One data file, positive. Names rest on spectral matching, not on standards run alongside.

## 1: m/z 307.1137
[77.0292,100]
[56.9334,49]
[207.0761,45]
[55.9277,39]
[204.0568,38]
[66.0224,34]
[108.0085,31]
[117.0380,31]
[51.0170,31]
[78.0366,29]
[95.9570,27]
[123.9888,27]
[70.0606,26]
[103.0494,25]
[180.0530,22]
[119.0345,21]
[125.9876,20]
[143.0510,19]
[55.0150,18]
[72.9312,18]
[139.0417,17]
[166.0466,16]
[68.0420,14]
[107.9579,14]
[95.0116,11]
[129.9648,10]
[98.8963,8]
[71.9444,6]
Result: Unassigned. Retention time: 1.1 min.

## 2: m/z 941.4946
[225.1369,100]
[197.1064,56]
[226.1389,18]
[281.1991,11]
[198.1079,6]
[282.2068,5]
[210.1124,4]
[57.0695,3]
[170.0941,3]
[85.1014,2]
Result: Unassigned. Retention time: 3.2 min.

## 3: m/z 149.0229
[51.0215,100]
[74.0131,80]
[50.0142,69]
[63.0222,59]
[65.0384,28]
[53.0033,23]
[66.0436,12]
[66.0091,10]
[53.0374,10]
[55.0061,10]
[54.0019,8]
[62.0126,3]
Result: Composition C8H5O3+; not identified further. Retention time: 3.0 min.
Peak formulas, by exact mass: m/z 51.0215 C4H3+ loss of C4H2O3; m/z 53.0033 C3HO+ loss of C5H4O2; m/z 63.0222 C5H3+ loss of C3H2O3; m/z 65.0384 C5H5+ loss of C3O3

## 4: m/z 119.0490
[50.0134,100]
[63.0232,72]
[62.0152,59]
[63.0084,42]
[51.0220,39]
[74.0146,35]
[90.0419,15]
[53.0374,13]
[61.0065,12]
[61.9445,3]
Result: Composition C8H7O+; not identified further. Retention time: 2.2 min.
Peak formulas, by exact mass: m/z 51.0220 C4H3+ loss of C4H4O; m/z 53.0374 C4H5+ loss of C4H2O; m/z 63.0232 C5H3+ loss of C3H4O

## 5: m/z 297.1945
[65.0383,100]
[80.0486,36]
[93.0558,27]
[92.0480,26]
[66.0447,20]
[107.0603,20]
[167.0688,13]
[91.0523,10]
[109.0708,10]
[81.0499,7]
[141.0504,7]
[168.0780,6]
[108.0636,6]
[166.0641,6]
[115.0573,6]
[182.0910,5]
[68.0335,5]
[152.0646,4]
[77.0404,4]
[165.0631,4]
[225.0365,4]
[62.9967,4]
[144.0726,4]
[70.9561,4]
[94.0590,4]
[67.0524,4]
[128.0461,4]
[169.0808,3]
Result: Ion C19H25N2O+, likely [M+H]+ of C19H24N2O; structure open. Likely class: Benzene and substituted derivatives. Retention time: 2.4 min.
Ranked candidates for C19H24N2O [M+H]+: N-(4-anilinophenyl)heptanamide, CCCCCCC(=O)Nc1ccc(Nc2ccccc2)cc1 0.24; something else 0.76
Peak formulas, by exact mass: m/z 65.0383 C5H5+; m/z 80.0486 C5H6N+; m/z 91.0523 C7H7+; m/z 92.0480 C6H6N+; m/z 107.0603 C6H7N2+ loss of C13H18O; m/z 166.0641 C12H8N+ loss of C7H17NO

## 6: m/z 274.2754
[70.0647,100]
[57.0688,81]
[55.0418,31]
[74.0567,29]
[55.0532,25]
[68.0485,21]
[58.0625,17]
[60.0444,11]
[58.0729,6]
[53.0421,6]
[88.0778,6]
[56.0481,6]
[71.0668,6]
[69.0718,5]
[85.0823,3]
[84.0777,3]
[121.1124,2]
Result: Formula C16H35NO2, ion [M+H]+. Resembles Lauryldiethanolamine (C(CCCCCCCC)CCCN(CCO)CCO) but not peak for peak; possibly an isomer. Chain, branch and double-bond positions are not determined. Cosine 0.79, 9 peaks. Retention time: 1.9 min.
Peak formulas, by exact mass: m/z 55.0532 C4H7+; m/z 57.0688 C4H9+; m/z 60.0444 C2H6NO+; m/z 68.0485 C4H6N+; m/z 70.0647 C4H8N+

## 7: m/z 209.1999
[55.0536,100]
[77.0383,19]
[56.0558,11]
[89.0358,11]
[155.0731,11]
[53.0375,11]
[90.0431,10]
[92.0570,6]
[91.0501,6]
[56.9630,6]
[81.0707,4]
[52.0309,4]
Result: Composition C13H25N2+; not identified further. Retention time: 1.5 min.
Ranked candidates for C13H24N2 [M+H]+: N,N'-dicyclohexylmethanimidamide, C(=NC1CCCCC1)NC1CCCCC1 0.14; something else 0.86
Peak formulas, by exact mass: m/z 53.0375 C4H5+ loss of C9H20N2; m/z 55.0536 C4H7+ loss of C9H18N2; m/z 77.0383 C6H5+ loss of C7H20N2; m/z 81.0707 C6H9+ loss of C7H16N2

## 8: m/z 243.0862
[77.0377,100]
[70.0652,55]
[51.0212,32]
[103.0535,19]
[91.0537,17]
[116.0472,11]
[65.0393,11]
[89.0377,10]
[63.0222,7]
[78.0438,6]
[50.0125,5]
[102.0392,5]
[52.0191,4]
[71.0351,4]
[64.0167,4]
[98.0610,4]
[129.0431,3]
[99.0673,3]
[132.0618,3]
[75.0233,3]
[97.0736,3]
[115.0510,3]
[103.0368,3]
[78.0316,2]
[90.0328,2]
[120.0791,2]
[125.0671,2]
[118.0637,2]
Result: Level 3: C12H10N4O2 | [M+H]+ | lumichrome or isomer | c12nc3cc(C)c(C)cc3nc1nc(O)nc2O. Belongs to Organoheterocyclic compounds > Pteridines and derivatives. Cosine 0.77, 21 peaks. Retention time: 1.3 min.
Peak formulas, by exact mass: m/z 51.0212 C4H3+ loss of C8H8N4O2; m/z 52.0191 C3H2N+ loss of C9H9N3O2; m/z 63.0222 C5H3+ loss of C7H8N4O2; m/z 65.0393 C5H5+ loss of C7H6N4O2; m/z 77.0377 C6H5+ loss of C6H6N4O2; m/z 89.0377 C7H5+ loss of C5H6N4O2; m/z 90.0328 C6H4N+ loss of C6H7N3O2; m/z 91.0537 C7H7+ loss of C5H4N4O2; m/z 103.0535 C8H7+ loss of C4H4N4O2; m/z 118.0637 C8H8N+ loss of C4H3N3O2; m/z 129.0431 C8H5N2+ loss of C4H6N2O2

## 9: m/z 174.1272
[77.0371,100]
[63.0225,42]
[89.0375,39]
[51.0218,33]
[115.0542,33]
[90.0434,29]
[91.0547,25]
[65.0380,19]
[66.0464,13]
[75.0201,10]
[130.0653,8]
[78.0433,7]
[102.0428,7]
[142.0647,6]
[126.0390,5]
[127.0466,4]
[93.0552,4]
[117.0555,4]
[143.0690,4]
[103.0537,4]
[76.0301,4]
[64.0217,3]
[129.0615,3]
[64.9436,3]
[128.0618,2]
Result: Composition C12H16N+; not identified further. Retention time: 2.5 min.
Peak formulas, by exact mass: m/z 51.0218 C4H3+ loss of C8H13N; m/z 63.0225 C5H3+ loss of C7H13N; m/z 65.0380 C5H5+ loss of C7H11N; m/z 77.0371 C6H5+ loss of C6H11N; m/z 89.0375 C7H5+ loss of C5H11N; m/z 91.0547 C7H7+ loss of C5H9N; m/z 115.0542 C9H7+ loss of C3H9N; m/z 130.0653 C9H8N+ loss of C3H8

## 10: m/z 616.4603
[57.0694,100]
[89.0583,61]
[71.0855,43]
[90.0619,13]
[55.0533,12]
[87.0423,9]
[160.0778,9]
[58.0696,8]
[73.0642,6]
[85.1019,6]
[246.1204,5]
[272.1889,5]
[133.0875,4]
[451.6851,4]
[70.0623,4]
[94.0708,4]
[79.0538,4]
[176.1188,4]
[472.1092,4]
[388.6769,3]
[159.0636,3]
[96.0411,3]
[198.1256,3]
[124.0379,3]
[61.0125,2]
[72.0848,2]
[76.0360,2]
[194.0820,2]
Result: Ion C30H66NO11+, likely [M+NH4]+ of C30H62O11; structure open. Likely class: Organooxygen compounds. Retention time: 2.3 min.
Ranked candidates for C30H62O11 [M+NH4]+: CCCCCCCCCCOCCOCCOCCOCCOCCOCCOCCOCCOCCOCCO 0.49; something else 0.51
Peak formulas, by exact mass: m/z 55.0533 C4H7+; m/z 57.0694 C4H9+; m/z 71.0855 C5H11+; m/z 73.0642 C4H9O+; m/z 85.1019 C6H13+; m/z 87.0423 C4H7O2+; m/z 89.0583 C4H9O2+

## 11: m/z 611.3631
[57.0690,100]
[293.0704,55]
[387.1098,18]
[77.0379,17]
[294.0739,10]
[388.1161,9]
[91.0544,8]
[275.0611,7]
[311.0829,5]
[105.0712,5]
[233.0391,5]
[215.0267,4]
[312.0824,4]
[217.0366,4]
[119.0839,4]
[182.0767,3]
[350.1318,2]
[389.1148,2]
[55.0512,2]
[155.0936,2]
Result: Ion C40H52O3P+, likely [M+H]+ of C40H51O3P; structure open. Likely class: Benzene and substituted derivatives. Retention time: 3.3 min.
Ranked candidates for C40H51O3P [M+H]+: CC(C)(C)c1ccc(OP(=O)(Oc2ccc(C(C)(C)C)cc2C(C)(C)C)c2ccc(-c3ccccc3)cc2)c(C(C)(C)C)c1 0.07; CC(C)(C)c1ccc(OP(Oc2ccccc2-c2ccccc2)Oc2ccc(C(C)(C)C)cc2C(C)(C)C)c(C(C)(C)C)c1 (in silico) 0.05; CC(C)(C)c1ccc(OP(Oc2ccc(-c3ccccc3)cc2)Oc2ccc(C(C)(C)C)cc2C(C)(C)C)c(C(C)(C)C)c1 (in silico) 0.03; something else 0.85
Peak formulas, by exact mass: m/z 57.0690 C4H9+; m/z 77.0379 C6H5+; m/z 91.0544 C7H7+; m/z 105.0712 C8H9+; m/z 387.1098 C24H20O3P+

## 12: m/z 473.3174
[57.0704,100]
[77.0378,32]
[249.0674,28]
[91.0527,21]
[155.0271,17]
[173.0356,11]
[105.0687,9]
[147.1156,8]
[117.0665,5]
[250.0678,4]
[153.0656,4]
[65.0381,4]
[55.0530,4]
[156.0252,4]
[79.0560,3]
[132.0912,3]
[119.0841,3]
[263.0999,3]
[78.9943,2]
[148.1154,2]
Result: Composition C29H46O3P+; not identified further. Likely class: Benzene and substituted derivatives. Retention time: 3.1 min.
Peak formulas, by exact mass: m/z 57.0704 C4H9+; m/z 65.0381 C5H5+; m/z 77.0378 C6H5+; m/z 91.0527 C7H7+; m/z 105.0687 C8H9+; m/z 147.1156 C11H15+; m/z 153.0656 C5H14O3P+; m/z 173.0356 C7H10O3P+

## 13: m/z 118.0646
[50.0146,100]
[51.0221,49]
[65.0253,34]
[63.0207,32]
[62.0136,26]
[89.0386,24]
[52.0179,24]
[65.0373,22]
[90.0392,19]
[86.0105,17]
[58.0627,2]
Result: Composition C8H8N+; not identified further. Retention time: 1.4 min.
Peak formulas, by exact mass: m/z 51.0221 C4H3+ loss of C4H5N; m/z 65.0373 C5H5+ loss of C3H3N; m/z 89.0386 C7H5+ loss of CH3N

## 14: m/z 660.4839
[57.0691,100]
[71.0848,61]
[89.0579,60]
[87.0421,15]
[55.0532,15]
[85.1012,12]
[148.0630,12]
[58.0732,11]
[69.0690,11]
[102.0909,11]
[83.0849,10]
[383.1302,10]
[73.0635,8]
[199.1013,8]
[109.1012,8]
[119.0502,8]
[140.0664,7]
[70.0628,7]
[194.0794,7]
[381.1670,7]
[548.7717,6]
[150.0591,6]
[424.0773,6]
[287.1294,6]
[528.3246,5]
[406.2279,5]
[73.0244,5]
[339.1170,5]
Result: Ion C32H70NO12+, likely [M+NH4]+ of C32H66O12; structure open. Likely class: Organooxygen compounds. Retention time: 2.3 min.
Ranked candidates for C32H66O12 [M+NH4]+: CCCCCCCCCCOCCOCCOCCOCCOCCOCCOCCOCCOCCOCCOCCO 0.49; CC(C)CCCCCCCOCCOCCOCCOCCOCCOCCOCCOCCOCCOCCOCCO 0.04; something else 0.47
Peak formulas, by exact mass: m/z 55.0532 C4H7+; m/z 57.0691 C4H9+; m/z 69.0690 C5H9+; m/z 71.0848 C5H11+; m/z 73.0635 C4H9O+; m/z 83.0849 C6H11+; m/z 85.1012 C6H13+; m/z 87.0421 C4H7O2+; m/z 89.0579 C4H9O2+; m/z 109.1012 C8H13+; m/z 119.0502 C8H7O+; m/z 194.0794 C10H12NO3+

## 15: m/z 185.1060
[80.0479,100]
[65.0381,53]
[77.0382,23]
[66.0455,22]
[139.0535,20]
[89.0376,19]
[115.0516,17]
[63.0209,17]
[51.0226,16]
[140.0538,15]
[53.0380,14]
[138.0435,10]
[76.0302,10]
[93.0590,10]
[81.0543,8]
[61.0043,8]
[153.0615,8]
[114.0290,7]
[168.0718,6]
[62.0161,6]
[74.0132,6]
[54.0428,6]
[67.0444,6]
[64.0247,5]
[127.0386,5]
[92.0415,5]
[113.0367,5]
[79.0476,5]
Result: Ion C12H13N2+, likely [M+H]+ of C12H12N2; structure open. Retention time: 1.8 min.
Peak formulas, by exact mass: m/z 51.0226 C4H3+ loss of C8H10N2; m/z 53.0380 C4H5+ loss of C8H8N2; m/z 65.0381 C5H5+ loss of C7H8N2; m/z 77.0382 C6H5+ loss of C6H8N2; m/z 80.0479 C5H6N+ loss of C7H7N; m/z 89.0376 C7H5+ loss of C5H8N2; m/z 113.0367 C9H5+ loss of C3H8N2; m/z 139.0535 C11H7+ loss of CH6N2

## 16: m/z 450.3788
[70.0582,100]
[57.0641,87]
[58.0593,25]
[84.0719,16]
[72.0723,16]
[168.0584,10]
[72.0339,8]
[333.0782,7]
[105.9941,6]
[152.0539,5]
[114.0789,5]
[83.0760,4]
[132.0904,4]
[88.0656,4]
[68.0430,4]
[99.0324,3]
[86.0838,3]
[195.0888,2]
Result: Not annotated. Retention time: 2.0 min.

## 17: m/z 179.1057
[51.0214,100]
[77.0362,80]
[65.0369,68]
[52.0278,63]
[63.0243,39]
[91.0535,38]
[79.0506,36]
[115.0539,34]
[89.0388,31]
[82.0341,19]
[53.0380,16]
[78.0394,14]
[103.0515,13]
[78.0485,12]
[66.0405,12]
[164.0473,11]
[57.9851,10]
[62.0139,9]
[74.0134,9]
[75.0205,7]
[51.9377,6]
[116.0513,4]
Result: Composition C11H15O2+; not identified further. Retention time: 1.4 min.
Peak formulas, by exact mass: m/z 51.0214 C4H3+ loss of C7H12O2; m/z 53.0380 C4H5+ loss of C7H10O2; m/z 63.0243 C5H3+ loss of C6H12O2; m/z 65.0369 C5H5+ loss of C6H10O2; m/z 89.0388 C7H5+ loss of C4H10O2; m/z 91.0535 C7H7+ loss of C4H8O2; m/z 115.0539 C9H7+ loss of C2H8O2

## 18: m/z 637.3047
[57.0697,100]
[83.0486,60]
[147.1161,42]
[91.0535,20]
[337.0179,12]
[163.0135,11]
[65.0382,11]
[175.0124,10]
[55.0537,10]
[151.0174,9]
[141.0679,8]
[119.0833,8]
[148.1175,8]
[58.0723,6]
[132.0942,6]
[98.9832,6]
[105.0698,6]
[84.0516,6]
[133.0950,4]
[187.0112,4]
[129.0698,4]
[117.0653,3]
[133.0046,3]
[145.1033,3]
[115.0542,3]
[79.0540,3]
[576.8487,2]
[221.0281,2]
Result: Level 4: C23H46N6O13 | [M+Na]+. Retention time: 2.8 min.
Peak formulas, by exact mass: m/z 55.0537 C4H7+; m/z 57.0697 C4H9+; m/z 65.0382 C5H5+; m/z 83.0486 C5H7O+; m/z 91.0535 C7H7+; m/z 105.0698 C8H9+; m/z 147.1161 C11H15+

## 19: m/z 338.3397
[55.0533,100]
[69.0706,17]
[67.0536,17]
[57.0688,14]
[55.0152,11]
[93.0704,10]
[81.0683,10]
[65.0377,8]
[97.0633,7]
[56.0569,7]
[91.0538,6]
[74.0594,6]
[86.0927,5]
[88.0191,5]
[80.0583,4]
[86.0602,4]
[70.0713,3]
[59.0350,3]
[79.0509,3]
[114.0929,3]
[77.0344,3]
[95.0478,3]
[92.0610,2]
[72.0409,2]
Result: Composition C22H44NO+; not identified further. Likely class: Fatty Acyls. Retention time: 3.5 min.
Peak formulas, by exact mass: m/z 55.0533 C4H7+; m/z 57.0688 C4H9+; m/z 65.0377 C5H5+; m/z 67.0536 C5H7+; m/z 69.0706 C5H9+; m/z 74.0594 C3H8NO+; m/z 81.0683 C6H9+; m/z 91.0538 C7H7+; m/z 93.0704 C7H9+; m/z 97.0633 C6H9O+

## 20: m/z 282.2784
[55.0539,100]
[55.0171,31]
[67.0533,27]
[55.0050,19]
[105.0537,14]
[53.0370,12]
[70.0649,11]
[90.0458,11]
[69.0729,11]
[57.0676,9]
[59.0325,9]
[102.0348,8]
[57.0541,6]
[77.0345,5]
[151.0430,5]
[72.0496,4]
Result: Ion C18H36NO+, likely [M+H]+ of C18H35NO; structure open. Retention time: 2.9 min.
Peak formulas, by exact mass: m/z 53.0370 C4H5+; m/z 55.0171 C3H3O+; m/z 55.0539 C4H7+; m/z 67.0533 C5H7+; m/z 70.0649 C4H8N+

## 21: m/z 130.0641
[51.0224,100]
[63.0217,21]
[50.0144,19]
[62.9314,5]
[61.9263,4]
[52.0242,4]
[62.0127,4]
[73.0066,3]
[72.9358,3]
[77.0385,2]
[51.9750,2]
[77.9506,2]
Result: Formula C9H7N, ion [M+H]+. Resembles Quinoline (c1ccc2ncccc2c1) but not peak for peak; possibly an isomer. Class: Quinolines and derivatives. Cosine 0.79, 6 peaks. Retention time: 1.3 min.
Peak formulas, by exact mass: m/z 51.0224 C4H3+ loss of C5H5N; m/z 63.0217 C5H3+ loss of C4H5N; m/z 77.0385 C6H5+ loss of C3H3N

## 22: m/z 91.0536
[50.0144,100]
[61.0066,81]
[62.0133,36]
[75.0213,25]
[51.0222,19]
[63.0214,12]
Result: Ion formula probably C7H7+. Retention time: 1.2 min.
Peak formulas, by exact mass: m/z 51.0222 C4H3+ loss of C3H4; m/z 63.0214 C5H3+ loss of C2H4

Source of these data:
Organism or sample type: Antarctic bacteria
Mass spectrometer: Agilent QTOF
Sample: medium: CGA
Title: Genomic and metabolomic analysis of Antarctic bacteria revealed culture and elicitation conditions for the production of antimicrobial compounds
